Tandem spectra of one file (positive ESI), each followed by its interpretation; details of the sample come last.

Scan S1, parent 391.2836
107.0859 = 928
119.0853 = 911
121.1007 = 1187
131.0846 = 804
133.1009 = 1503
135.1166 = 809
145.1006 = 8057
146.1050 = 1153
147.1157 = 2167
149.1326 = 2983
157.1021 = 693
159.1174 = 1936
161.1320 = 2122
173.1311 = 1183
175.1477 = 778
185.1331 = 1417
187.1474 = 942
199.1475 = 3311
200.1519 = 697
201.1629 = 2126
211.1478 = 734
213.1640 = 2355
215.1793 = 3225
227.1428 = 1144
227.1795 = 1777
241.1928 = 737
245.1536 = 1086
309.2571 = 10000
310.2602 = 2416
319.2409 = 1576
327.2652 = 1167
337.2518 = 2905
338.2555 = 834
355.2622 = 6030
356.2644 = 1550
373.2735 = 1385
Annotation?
Neutral formula C24H38O4 ([M+H]+); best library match 12-Ketolithocholic acid, SMILES CC(CCC(=O)O)C1CCC2C3CCC4CC(O)CCC4(C)C3CC(=O)C12C. Belongs to Lipids and lipid-like molecules / Steroids and steroid derivatives. Elutes at 4.9 min.
Peaks:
  373.2735 C24H37O3+ (loss of H2O)
  355.2622 C24H35O2+ (loss of 2 H2O)
  337.2518 C24H33O+ (loss of 3 H2O)
  319.2409 C24H31+ (loss of H8O4)
  309.2571 C23H33+ (loss of CH6O4)
  245.1536 C16H21O2+ (loss of C8H18O2)
  227.1795 C17H23+ (loss of C7H16O4)
  215.1793 C16H23+ (loss of C8H16O4)
  201.1629 C15H21+ (loss of C9H18O4)
  199.1475 C15H19+ (loss of C9H20O4)
  187.1474 C14H19+
  175.1477 C13H19+
  173.1311 C13H17+
  161.1320 C12H17+
  149.1326 C11H17+
  147.1157 C11H15+
  145.1006 C11H13+
  135.1166 C10H15+
  133.1009 C10H13+
  131.0846 C10H11+
  121.1007 C9H13+
  119.0853 C9H11+
  107.0859 C8H11+

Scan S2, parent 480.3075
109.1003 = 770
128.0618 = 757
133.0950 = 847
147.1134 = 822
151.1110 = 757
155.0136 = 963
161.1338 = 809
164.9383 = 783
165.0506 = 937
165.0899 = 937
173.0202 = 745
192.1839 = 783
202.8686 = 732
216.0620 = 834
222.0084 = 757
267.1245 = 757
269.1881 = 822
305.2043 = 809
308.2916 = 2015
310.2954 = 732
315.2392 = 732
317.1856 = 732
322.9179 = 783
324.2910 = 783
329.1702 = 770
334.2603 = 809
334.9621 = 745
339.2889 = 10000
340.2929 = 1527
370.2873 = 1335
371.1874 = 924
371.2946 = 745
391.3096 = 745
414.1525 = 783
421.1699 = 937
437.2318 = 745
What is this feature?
lysophosphatidylethanolamine; LPE 18:1; C23H46NO7P; [M+H]+. Elutes at 6.6 min.
Peaks:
  339.2889 C21H39O3+ (loss of C2H8NO4P)
  329.1702 C13H30O7P+ (loss of C10H17N)
  317.1856 C16H30O4P+ (loss of C7H17NO3)
  216.0620 C5H15NO6P+
  173.0202 C3H10O6P+
  165.0899 C10H13O2+
  151.1110 C10H15O+
  109.1003 C8H13+

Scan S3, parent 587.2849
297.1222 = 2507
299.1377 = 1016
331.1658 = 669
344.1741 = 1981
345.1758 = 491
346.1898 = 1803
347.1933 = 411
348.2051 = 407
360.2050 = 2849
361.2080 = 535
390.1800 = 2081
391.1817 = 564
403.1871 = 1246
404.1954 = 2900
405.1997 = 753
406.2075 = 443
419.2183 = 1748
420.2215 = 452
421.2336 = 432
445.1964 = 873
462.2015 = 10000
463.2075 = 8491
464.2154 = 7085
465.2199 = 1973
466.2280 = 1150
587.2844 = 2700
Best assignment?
C33H39N4O6+; most likely C33H38N4O6 as [M+H]+. No structure assigned. Likely class: Tetrapyrroles and derivatives. Elutes at 3.5 min.
Peaks:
  587.2844 precursor
  464.2154 C26H30N3O5+ (loss of C7H9NO)
  463.2075 C26H29N3O5+•
  462.2015 C26H28N3O5+ (loss of C7H11NO)
  419.2183 C25H29N3O3+•
  404.1954 C24H26N3O3+ (loss of C9H13NO3)
  403.1871 C24H25N3O3+•
  390.1800 C23H24N3O3+ (loss of C10H15NO3)
  360.2050 C23H26N3O+
  348.2051 C22H26N3O+
  346.1898 C22H24N3O+
  344.1741 C22H22N3O+
  299.1377 C17H19N2O3+
  297.1222 C17H17N2O3+
Chance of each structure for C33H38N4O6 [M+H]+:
  C=CC1=C(C)C(Cc2[nH]c(C=c3[nH]c(=CC4=NC(=O)C(C)C4=CC)c(C)c3CCC(=O)O)c(CCC(=O)O)c2C)NC1=O, p=30%
  none of these, p=70%

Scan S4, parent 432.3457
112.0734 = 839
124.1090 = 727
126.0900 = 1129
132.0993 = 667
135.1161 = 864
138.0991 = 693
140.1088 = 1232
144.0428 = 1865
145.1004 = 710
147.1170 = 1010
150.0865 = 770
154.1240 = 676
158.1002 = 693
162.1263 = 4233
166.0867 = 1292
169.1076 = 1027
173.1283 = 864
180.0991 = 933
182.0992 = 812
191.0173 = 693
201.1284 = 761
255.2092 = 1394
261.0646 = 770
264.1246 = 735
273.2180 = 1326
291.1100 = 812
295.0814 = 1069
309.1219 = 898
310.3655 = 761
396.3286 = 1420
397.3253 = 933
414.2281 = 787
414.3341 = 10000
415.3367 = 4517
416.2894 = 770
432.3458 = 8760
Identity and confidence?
Ion formula C27H46NO3+; adduct and structure open. Elutes at 3.4 min.
Peaks:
  432.3458 precursor
  414.3341 C27H44NO2+ (loss of H2O)
  255.2092 C19H27+ (loss of C8H19NO3)
  166.0867 C9H12NO2+
  162.1263 C11H16N+
  147.1170 C11H15+
  145.1004 C11H13+
  135.1161 C10H15+
  126.0900 C7H12NO+

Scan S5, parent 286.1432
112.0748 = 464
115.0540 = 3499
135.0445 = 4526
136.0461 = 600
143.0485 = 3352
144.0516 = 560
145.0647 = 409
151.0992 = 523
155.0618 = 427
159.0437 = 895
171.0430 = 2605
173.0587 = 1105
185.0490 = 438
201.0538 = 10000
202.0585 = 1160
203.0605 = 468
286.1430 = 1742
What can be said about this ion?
Ion formula C17H20NO3+; adduct and structure open. Likely class: Benzodioxoles. Elutes at 4.7 min.
Peaks:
  286.1430 precursor
  201.0538 C12H9O3+ (loss of C5H11N)
  173.0587 C11H9O2+ (loss of C6H11NO)
  171.0430 C11H7O2+ (loss of C6H13NO)
  159.0437 C10H7O2+ (loss of C7H13NO)
  145.0647 C10H9O+ (loss of C7H11NO2)
  143.0485 C10H7O+ (loss of C7H13NO2)
  135.0445 C8H7O2+ (loss of C9H13NO)
  115.0540 C9H7+ (loss of C8H13NO3)
  112.0748 C6H10NO+ (loss of C11H10O2)

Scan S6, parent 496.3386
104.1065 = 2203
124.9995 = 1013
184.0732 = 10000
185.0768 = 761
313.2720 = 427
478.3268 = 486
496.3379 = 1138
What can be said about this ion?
lysophosphatidylcholine; LPC 16:0; C24H50NO7P; [M+H]+. Elutes at 6.4 min.
Peaks:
  496.3379 precursor
  478.3268 C24H49NO6P+ (loss of H2O)
  313.2720 C19H37O3+ (loss of C5H14NO4P)
  184.0732 C5H15NO4P+
  124.9995 C2H6O4P+
  104.1065 C5H14NO+

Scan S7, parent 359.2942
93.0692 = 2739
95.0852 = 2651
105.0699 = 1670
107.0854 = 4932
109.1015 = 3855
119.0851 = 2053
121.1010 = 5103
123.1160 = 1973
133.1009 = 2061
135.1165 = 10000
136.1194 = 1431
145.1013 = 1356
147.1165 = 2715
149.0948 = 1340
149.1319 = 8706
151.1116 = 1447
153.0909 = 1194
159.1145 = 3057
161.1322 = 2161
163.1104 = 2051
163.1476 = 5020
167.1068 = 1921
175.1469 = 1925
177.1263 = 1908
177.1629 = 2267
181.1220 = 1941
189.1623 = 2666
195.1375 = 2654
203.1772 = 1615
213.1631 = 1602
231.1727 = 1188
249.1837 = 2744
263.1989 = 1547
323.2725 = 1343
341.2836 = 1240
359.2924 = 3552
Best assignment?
Ion formula C24H39O2+; adduct and structure open. Likely class: Steroids and steroid derivatives. Elutes at 7.2 min.
Peaks:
  359.2924 precursor
  341.2836 C24H37O+ (loss of H2O)
  323.2725 C24H35+ (loss of 2 H2O)
  263.1989 C17H27O2+ (loss of C7H12)
  249.1837 C16H25O2+ (loss of C8H14)
  231.1727 C16H23O+ (loss of C8H16O)
  213.1631 C16H21+ (loss of C8H18O2)
  195.1375 C12H19O2+ (loss of C12H20)
  189.1623 C14H21+ (loss of C10H18O2)
  181.1220 C11H17O2+ (loss of C13H22)
  177.1629 C13H21+ (loss of C11H18O2)
  177.1263 C12H17O+ (loss of C12H22O)
  175.1469 C13H19+ (loss of C11H20O2)
  167.1068 C10H15O2+ (loss of C14H24)
  163.1476 C12H19+ (loss of C12H20O2)
  163.1104 C11H15O+ (loss of C13H24O)
  161.1322 C12H17+ (loss of C12H22O2)
  153.0909 C9H13O2+
  151.1116 C10H15O+
  149.1319 C11H17+
  149.0948 C10H13O+
  147.1165 C11H15+
  145.1013 C11H13+
  135.1165 C10H15+
  133.1009 C10H13+
  123.1160 C9H15+
  121.1010 C9H13+
  119.0851 C9H11+
  109.1015 C8H13+
  107.0854 C8H11+
  105.0699 C8H9+
  95.0852 C7H11+
  93.0692 C7H9+

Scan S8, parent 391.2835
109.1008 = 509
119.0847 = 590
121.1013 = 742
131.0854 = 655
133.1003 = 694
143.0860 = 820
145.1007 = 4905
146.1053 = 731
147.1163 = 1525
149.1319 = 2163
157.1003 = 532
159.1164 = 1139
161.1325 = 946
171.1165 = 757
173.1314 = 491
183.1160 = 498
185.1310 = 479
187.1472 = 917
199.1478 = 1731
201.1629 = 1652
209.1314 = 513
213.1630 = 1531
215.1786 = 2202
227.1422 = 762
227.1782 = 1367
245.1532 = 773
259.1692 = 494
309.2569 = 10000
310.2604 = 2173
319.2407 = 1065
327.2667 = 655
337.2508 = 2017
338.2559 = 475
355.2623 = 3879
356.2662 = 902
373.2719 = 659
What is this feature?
C24H38O4, seen as [M+H]+. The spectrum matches 12-Ketolithocholic acid, CC(CCC(=O)O)C1CCC2C3CCC4CC(O)CCC4(C)C3CC(=O)C12C (MSI level 2). Belongs to Lipids and lipid-like molecules / Steroids and steroid derivatives. Elutes at 4.8 min.
Peaks:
  373.2719 C24H37O3+ (loss of H2O)
  355.2623 C24H35O2+ (loss of 2 H2O)
  337.2508 C24H33O+ (loss of 3 H2O)
  327.2667 C23H35O+ (loss of CH2O2 + H2O)
  319.2407 C24H31+ (loss of H8O4)
  309.2569 C23H33+ (loss of CH6O4)
  259.1692 C17H23O2+ (loss of C7H16O2)
  245.1532 C16H21O2+ (loss of C8H18O2)
  227.1782 C17H23+ (loss of C7H16O4)
  215.1786 C16H23+ (loss of C8H16O4)
  213.1630 C16H21+ (loss of C8H18O4)
  209.1314 C16H17+ (loss of C8H22O4)
  201.1629 C15H21+ (loss of C9H18O4)
  199.1478 C15H19+ (loss of C9H20O4)
  187.1472 C14H19+
  185.1310 C14H17+
  173.1314 C13H17+
  171.1165 C13H15+
  161.1325 C12H17+
  159.1164 C12H15+
  157.1003 C12H13+
  149.1319 C11H17+
  147.1163 C11H15+
  145.1007 C11H13+
  133.1003 C10H13+
  131.0854 C10H11+
  121.1013 C9H13+
  119.0847 C9H11+
  109.1008 C8H13+

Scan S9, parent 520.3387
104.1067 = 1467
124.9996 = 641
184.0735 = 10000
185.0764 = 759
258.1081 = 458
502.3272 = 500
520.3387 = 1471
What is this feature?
Lipid: LPC 18:2 (C26H50NO7P, [M+H]+). Elutes at 6.0 min.
Peaks:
  520.3387 precursor
  502.3272 C26H49NO6P+ (loss of H2O)
  184.0735 C5H15NO4P+
  124.9996 C2H6O4P+
  104.1067 C5H14NO+

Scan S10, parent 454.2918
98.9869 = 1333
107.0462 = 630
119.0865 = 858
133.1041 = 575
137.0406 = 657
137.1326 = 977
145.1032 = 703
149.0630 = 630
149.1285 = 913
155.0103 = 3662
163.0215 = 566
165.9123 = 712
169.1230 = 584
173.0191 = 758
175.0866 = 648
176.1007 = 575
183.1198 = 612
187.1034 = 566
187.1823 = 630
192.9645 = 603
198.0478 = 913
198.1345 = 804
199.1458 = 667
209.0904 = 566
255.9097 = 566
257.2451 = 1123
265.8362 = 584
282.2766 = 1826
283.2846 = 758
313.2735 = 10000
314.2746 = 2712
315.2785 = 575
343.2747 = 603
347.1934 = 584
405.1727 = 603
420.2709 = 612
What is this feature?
Fragments are those of a lysophosphatidylethanolamine. Mass fits LPE 16:0, C21H44NO7P, as [M+H]+. Elutes at 6.2 min.
Peaks:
  313.2735 C19H37O3+ (loss of C2H8NO4P)
  155.0103 C3H8O5P+
  137.1326 C10H17+

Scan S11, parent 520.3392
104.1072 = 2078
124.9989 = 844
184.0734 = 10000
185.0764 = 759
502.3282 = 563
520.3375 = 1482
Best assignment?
Fragments are those of a lysophosphatidylcholine. Mass fits LPC 18:2, C26H50NO7P, as [M+H]+. Elutes at 6.0 min.
Peaks:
  520.3375 precursor
  502.3282 C26H49NO6P+ (loss of H2O)
  184.0734 C5H15NO4P+
  124.9989 C2H6O4P+
  104.1072 C5H14NO+

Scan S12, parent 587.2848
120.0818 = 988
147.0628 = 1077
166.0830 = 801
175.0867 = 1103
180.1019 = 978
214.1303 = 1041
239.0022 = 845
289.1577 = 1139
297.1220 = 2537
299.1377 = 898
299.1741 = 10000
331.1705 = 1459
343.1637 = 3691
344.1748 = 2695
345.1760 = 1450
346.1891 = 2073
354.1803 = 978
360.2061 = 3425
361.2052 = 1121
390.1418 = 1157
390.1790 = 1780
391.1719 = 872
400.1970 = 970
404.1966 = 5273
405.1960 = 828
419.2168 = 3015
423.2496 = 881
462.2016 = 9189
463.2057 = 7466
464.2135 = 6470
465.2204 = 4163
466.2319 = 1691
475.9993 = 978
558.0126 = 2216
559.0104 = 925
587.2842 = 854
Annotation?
C33H39N4O6+; most likely C33H38N4O6 as [M+H]+. No structure assigned. Likely class: Tetrapyrroles and derivatives. Elutes at 3.1 min.
Peaks:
  587.2842 precursor
  466.2319 C26H32N3O5+ (loss of C7H7NO)
  462.2016 C26H28N3O5+ (loss of C7H11NO)
  419.2168 C22H31N2O6+ (loss of C11H8N2)
  405.1960 C28H25N2O+ (loss of C5H14N2O5)
  390.1790 C23H24N3O3+ (loss of C10H15NO3)
  360.2061 C23H26N3O+
  354.1803 C20H24N3O3+
  346.1891 C22H24N3O+
  345.1760 C14H25N4O6+
  344.1748 C22H22N3O+
  343.1637 C19H23N2O4+
  299.1741 C18H23N2O2+
  299.1377 C17H19N2O3+
  297.1220 C17H17N2O3+
  289.1577 C21H21O+
  180.1019 C10H14NO2+
  175.0867 C10H11N2O+
Chance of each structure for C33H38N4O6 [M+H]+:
  C=CC1=C(C)C(Cc2[nH]c(C=c3[nH]c(=CC4=NC(=O)C(C)C4=CC)c(C)c3CCC(=O)O)c(CCC(=O)O)c2C)NC1=O, p=30%
  none of these, p=70%

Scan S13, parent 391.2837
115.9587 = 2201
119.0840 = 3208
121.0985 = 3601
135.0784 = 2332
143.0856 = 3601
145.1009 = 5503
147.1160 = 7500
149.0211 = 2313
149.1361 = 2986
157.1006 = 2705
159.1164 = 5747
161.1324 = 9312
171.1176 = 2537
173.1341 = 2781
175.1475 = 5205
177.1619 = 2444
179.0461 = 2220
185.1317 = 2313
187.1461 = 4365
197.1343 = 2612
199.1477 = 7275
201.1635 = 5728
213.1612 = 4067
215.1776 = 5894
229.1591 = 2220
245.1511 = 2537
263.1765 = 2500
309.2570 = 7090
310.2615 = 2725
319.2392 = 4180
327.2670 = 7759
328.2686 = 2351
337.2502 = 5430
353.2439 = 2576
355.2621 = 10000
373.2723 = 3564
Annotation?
[M+H]+ of C24H38O4. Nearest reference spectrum 12-Ketolithocholic acid, O=C1CC2C(CCC3CC(O)CCC32C)C2CCC(C(C)CCC(=O)O)C12C; the fit is partial, so an isomer is as likely. Belongs to Steroids and steroid derivatives. Elutes at 4.6 min.
Peaks:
  373.2723 C24H37O3+ (loss of H2O)
  355.2621 C24H35O2+ (loss of 2 H2O)
  327.2670 C23H35O+ (loss of CH2O2 + H2O)
  309.2570 C23H33+ (loss of CH6O4)
  201.1635 C15H21+ (loss of C9H18O4)
  199.1477 C15H19+ (loss of C9H20O4)
  185.1317 C14H17+
  175.1475 C13H19+
  161.1324 C12H17+
  159.1164 C12H15+
  157.1006 C12H13+
  147.1160 C11H15+
  145.1009 C11H13+

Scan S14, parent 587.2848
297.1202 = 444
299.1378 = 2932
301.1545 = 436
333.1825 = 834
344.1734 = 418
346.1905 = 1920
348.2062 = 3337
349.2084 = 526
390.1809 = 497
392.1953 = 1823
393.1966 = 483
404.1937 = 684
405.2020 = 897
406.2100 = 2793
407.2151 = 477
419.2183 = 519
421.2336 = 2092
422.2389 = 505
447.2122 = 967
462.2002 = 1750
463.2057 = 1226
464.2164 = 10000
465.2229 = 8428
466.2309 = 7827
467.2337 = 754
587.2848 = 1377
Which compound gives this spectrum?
C33H39N4O6+; most likely C33H38N4O6 as [M+H]+. No structure assigned. Likely class: Tetrapyrroles and derivatives. Elutes at 3.4 min.
Peaks:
  587.2848 precursor
  466.2309 C26H32N3O5+ (loss of C7H7NO)
  465.2229 C26H31N3O5+•
  464.2164 C26H30N3O5+ (loss of C7H9NO)
  462.2002 C26H28N3O5+ (loss of C7H11NO)
  421.2336 C25H31N3O3+•
  406.2100 C24H28N3O3+ (loss of C9H11NO3)
  392.1953 C23H26N3O3+ (loss of C10H13NO3)
  348.2062 C22H26N3O+
  346.1905 C22H24N3O+
  301.1545 C17H21N2O3+
  299.1378 C17H19N2O3+
Chance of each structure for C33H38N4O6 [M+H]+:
  C=CC1=C(C)C(Cc2[nH]c(C=c3[nH]c(=CC4=NC(=O)C(C)C4=CC)c(C)c3CCC(=O)O)c(CCC(=O)O)c2C)NC1=O, p=22%
  none of these, p=78%

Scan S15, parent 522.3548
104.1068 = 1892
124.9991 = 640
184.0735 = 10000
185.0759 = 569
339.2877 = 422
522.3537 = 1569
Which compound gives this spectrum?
Lipid: LPC 18:1 (C26H52NO7P, [M+H]+). Elutes at 6.6 min.
Peaks:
  522.3537 precursor
  339.2877 C21H39O3+ (loss of C5H14NO4P)
  184.0735 C5H15NO4P+
  124.9991 C2H6O4P+
  104.1068 C5H14NO+

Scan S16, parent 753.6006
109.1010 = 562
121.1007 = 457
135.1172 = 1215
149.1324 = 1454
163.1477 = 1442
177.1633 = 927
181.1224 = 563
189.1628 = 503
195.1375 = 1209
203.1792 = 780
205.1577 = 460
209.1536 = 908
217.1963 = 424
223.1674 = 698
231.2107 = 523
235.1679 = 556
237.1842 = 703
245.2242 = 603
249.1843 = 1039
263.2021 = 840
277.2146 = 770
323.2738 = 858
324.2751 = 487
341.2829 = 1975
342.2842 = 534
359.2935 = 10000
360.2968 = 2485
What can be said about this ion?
Ion formula C48H81O6+; adduct and structure open. Likely class: Steroids and steroid derivatives. Elutes at 7.2 min.
Peaks:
  359.2935 C24H39O2+
  341.2829 C24H37O+
  277.2146 C18H29O2+
  249.1843 C16H25O2+
  237.1842 C15H25O2+
  235.1679 C15H23O2+
  231.2107 C17H27+
  209.1536 C13H21O2+
  205.1577 C14H21O+
  203.1792 C15H23+
  195.1375 C12H19O2+
  189.1628 C14H21+
  181.1224 C11H17O2+
  177.1633 C13H21+
  163.1477 C12H19+
  149.1324 C11H17+
  135.1172 C10H15+
  121.1007 C9H13+
  109.1010 C8H13+

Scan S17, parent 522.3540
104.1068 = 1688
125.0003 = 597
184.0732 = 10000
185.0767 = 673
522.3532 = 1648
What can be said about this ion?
Fragments are those of a lysophosphatidylcholine. Mass fits LPC 18:1, C26H52NO7P, as [M+H]+. Elutes at 6.6 min.
Peaks:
  522.3532 precursor
  184.0732 C5H15NO4P+
  125.0003 C2H6O4P+
  104.1068 C5H14NO+

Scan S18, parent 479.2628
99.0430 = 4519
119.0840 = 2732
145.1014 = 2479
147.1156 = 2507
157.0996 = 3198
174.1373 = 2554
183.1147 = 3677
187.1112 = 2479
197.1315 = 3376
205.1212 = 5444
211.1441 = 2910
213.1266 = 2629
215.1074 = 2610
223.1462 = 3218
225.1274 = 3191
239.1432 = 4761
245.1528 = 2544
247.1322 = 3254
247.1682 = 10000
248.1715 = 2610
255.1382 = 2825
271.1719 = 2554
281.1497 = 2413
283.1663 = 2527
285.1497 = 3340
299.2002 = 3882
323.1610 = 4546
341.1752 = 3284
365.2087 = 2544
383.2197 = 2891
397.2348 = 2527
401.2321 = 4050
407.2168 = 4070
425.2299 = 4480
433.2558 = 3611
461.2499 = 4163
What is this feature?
Ion formula C26H39O8+; adduct and structure open. Elutes at 3.2 min.
Peaks:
  433.2558 C25H37O6+ (loss of CH2O2)
  425.2299 C26H33O5+ (loss of 3 H2O)
  401.2321 C24H33O5+ (loss of C2H6O3)
  397.2348 C25H33O4+ (loss of CH6O4)
  383.2197 C24H31O4+ (loss of C2H8O4)
  365.2087 C24H29O3+ (loss of C2H10O5)
  299.2002 C20H27O2+ (loss of C6H12O6)
  247.1682 C16H23O2+
  247.1322 C15H19O3+
  245.1528 C16H21O2+
  239.1432 C17H19O+
  225.1274 C16H17O+
  213.1266 C15H17O+
  205.1212 C13H17O2+
  197.1315 C15H17+
  187.1112 C13H15O+
  147.1156 C11H15+
  145.1014 C11H13+
  99.0430 C5H7O2+

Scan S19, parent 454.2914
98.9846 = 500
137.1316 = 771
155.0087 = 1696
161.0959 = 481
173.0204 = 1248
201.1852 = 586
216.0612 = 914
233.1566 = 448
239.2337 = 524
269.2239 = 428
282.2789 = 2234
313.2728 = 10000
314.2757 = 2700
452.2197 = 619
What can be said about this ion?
Lipid: LPE 16:0 (C21H44NO7P, [M+H]+). Elutes at 6.3 min.
Peaks:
  313.2728 C19H37O3+ (loss of C2H8NO4P)
  282.2789 C18H36NO+ (loss of C3H9O6P)
  173.0204 C3H10O6P+
  161.0959 C11H13O+
  137.1316 C10H17+
  98.9846 H4O4P+

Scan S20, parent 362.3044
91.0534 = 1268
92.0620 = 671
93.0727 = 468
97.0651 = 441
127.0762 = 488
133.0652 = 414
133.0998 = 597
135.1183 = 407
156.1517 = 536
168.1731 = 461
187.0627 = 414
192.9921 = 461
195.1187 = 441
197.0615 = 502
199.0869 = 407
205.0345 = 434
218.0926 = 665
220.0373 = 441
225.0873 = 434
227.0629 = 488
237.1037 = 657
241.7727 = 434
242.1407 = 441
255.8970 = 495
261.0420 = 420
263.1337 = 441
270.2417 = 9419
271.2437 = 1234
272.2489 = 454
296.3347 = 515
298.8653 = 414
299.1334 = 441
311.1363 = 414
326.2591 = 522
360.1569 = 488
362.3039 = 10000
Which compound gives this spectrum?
Ion formula C23H40NO2+; adduct and structure open. Elutes at 4.2 min.
Peaks:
  362.3039 precursor
  270.2417 C16H32NO2+ (loss of C7H8)
  133.0998 C10H13+
  133.0652 C9H9O+
  97.0651 C6H9O+
  91.0534 C7H7+

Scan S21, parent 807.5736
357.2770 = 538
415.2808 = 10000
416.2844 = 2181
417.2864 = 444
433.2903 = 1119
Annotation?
Ion formula C48H80NaO8+; adduct and structure open. Likely class: Steroids and steroid derivatives. Elutes at 5.4 min.
Peaks:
  433.2903 C24H42NaO5+
  415.2808 C24H40NaO4+
  357.2770 C24H37O2+

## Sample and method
Species: Homo sapiens
Instrument: maXis
Preparation in this study: C18 reversed-phase LC-MS/MS, positive polarity, maXis instrument.
Sample metadata: material: stool; clinical group: inflammatory bowel disease; method: C18 LC-MS/MS, positive mode, maXis
Project: IBD Biobank Stool Samples - C18-LC-MS/MS Positive Polarity
